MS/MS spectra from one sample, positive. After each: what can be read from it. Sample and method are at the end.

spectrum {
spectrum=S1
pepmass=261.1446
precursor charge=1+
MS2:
56.0503 / 7 C3H6N+;
72.0816 / 7 C4H10N+;
84.0450 / 100 C4H6NO+;
84.0813 / 9 C5H10N+;
85.0847 / 4;
86.0970 / 89 C5H12N+;
98.9759 / 5;
102.0553 / 17 C4H8NO2+;
116.9865 / 4;
132.1019 / 50 C6H14NO2+;
141.0657 / 4;
197.1284 / 54 C10H17N2O2+ (CH2O2 + H2O lost);
225.1226 / 5;
243.1337 / 46 C11H19N2O4+ (H2O lost)
}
Ion C11H21N2O5+, likely [M+H]+ of C11H20N2O5; structure open. Class: Carboxylic acids and derivatives. Confidence 0.97. CE 27.5.
Chance of each structure for C11H20N2O5 [M+H]+: glutamylisoleucine, CCC(C)C(NC(=O)C(N)CCC(=O)O)C(=O)O, p=43%; Glu-Leu, CC(C)CC(NC(=O)C(N)CCC(=O)O)C(=O)O, p=3%; gamma-Glu-Ile, CCC(C)C(NC(=O)CCC(N)C(=O)O)C(=O)O, p=3%; other, p=51%

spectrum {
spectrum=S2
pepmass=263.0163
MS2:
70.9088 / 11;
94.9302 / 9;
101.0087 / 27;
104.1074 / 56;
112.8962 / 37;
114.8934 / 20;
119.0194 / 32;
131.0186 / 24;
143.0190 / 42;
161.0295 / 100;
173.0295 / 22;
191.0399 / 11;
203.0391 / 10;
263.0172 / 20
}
Unassigned. CE 27.5.

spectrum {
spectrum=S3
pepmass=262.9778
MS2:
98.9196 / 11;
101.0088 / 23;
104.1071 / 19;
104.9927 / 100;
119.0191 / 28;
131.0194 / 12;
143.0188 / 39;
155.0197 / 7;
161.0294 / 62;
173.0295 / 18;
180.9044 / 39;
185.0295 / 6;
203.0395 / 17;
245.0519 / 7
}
No annotation. CE 27.5.

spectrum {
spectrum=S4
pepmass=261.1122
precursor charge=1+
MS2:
69.0343 / 100 C4H5O+;
91.0550 / 5 C7H7+;
103.0547 / 37 C8H7+;
131.0493 / 44 C9H7O+;
135.0805 / 10 C9H11O+;
137.0598 / 6 C8H9O2+;
151.0750 / 4;
155.0853 / 4;
163.0754 / 65 C10H11O2+ (C5H6O2 lost);
179.0703 / 30 C10H11O3+ (C5H6O lost);
203.0703 / 9 C12H11O3+ (C3H6O lost);
233.1168 / 4 C14H17O3+ (CO lost);
243.1018 / 4 C15H15O3+ (H2O lost);
261.1122 / 34 C15H17O4+ (precursor)
}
The ion is C15H17O4+. Confidence 1.00. CE 27.5.

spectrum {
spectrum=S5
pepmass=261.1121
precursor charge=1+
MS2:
69.0342 / 100 C4H5O+;
91.0548 / 8 C7H7+;
103.0546 / 39 C8H7+;
131.0492 / 49 C9H7O+;
135.0804 / 11 C9H11O+;
137.0596 / 8 C8H9O2+;
151.0753 / 6 C9H11O2+;
163.0753 / 74 C10H11O2+ (C5H6O2 lost);
179.0702 / 40 C10H11O3+ (C5H6O lost);
183.0806 / 5 C13H11O+ (C2H6O3 lost);
189.0910 / 5 C12H13O2+ (C3H4O2 lost);
203.0701 / 13 C12H11O3+ (C3H6O lost);
233.1175 / 7 C14H17O3+ (CO lost);
261.1123 / 40 C15H17O4+ (precursor)
}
The ion is C15H17O4+. Confidence 1.00. CE 27.5.

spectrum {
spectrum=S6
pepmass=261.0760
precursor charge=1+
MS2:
71.0135 / 11 C3H3O2+;
103.0546 / 3;
105.0339 / 3;
113.0237 / 7 C5H5O3+;
147.0441 / 3;
197.0596 / 6 C13H9O2+ (CH2O2 + H2O lost);
215.0702 / 100 C13H11O3+ (CH2O2 lost);
216.0737 / 2;
243.0651 / 4 C14H11O4+ (H2O lost);
261.0759 / 9 C14H13O5+ (precursor)
}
Ion C14H13O5+, likely [M+H]+ of C14H12O5; structure open. Confidence 0.97. CE 27.5.
Chance of each structure for C14H12O5 [M+H]+: O=c1cc(CO)oc(C=Cc2ccc(O)cc2)c1O, p=9%; O=C1CC(C(=O)O)CC(=O)C1=C(O)c1ccccc1, p=3%; other, p=88%

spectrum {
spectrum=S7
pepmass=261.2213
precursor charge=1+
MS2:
67.0550 / 42 C5H7+;
79.0549 / 60 C6H7+;
81.0705 / 47 C6H9+;
91.0547 / 28 C7H7+;
93.0704 / 74 C7H9+;
95.0860 / 31 C7H11+;
105.0703 / 19 C8H9+;
107.0859 / 47 C8H11+;
121.1013 / 40 C9H13+;
131.0856 / 16 C10H11+;
135.1168 / 38 C10H15+;
149.1325 / 25 C11H17+;
243.2106 / 24 C18H27+ (H2O lost);
261.2212 / 100 C18H29O+ (precursor)
}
The ion is C18H29O+. Confidence 1.00. CE 27.5.

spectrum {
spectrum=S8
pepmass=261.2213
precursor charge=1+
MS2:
67.0550 / 42 C5H7+;
79.0549 / 62 C6H7+;
81.0705 / 45 C6H9+;
91.0547 / 30 C7H7+;
93.0704 / 77 C7H9+;
95.0860 / 33 C7H11+;
105.0702 / 19 C8H9+;
107.0859 / 48 C8H11+;
119.0857 / 17 C9H11+;
121.1014 / 40 C9H13+;
135.1168 / 34 C10H15+;
149.1323 / 23 C11H17+;
243.2108 / 23 C18H27+ (H2O lost);
261.2212 / 100 C18H29O+ (precursor)
}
The ion is C18H29O+. Confidence 1.00. CE 27.5.

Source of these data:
Species named by the depositors: Scutellaria barbata
Instrument: Q Exactive
Dataset: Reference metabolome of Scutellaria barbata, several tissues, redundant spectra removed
